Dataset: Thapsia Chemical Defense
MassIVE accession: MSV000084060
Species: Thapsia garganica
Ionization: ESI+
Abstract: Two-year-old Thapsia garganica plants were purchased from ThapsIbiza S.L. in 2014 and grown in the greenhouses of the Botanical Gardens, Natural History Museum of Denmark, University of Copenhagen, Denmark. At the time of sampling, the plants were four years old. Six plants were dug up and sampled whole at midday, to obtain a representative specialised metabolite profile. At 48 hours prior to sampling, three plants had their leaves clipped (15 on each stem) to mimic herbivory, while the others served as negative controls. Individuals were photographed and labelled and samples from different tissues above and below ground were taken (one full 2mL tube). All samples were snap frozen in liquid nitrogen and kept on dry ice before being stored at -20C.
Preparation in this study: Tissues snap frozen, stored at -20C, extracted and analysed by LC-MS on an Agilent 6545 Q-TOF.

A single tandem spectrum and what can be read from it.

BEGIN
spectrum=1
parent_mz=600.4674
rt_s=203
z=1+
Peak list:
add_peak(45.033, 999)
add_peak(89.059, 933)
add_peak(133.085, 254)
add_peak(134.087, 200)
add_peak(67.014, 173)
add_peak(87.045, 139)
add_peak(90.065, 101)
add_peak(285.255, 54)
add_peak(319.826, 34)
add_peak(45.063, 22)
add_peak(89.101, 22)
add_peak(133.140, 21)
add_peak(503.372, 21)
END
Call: Polidocanol, CCCCCCCCCCCCOCCOCCOCCOCCOCCOCCOCCOCCOCCO or a close isomer (C30H62O10, [M+NH4]+).
Fragment ions: 285.255 C21H33+; 133.085 C6H13O3+; 89.059 C4H9O2+; 87.045 C4H7O2+; 45.033 C2H5O+
Ranked candidates for C30H62O10 [M+NH4]+: Polidocanol, CCCCCCCCCCCCOCCOCCOCCOCCOCCOCCOCCOCCOCCO, p=0.47; not listed, p=0.53
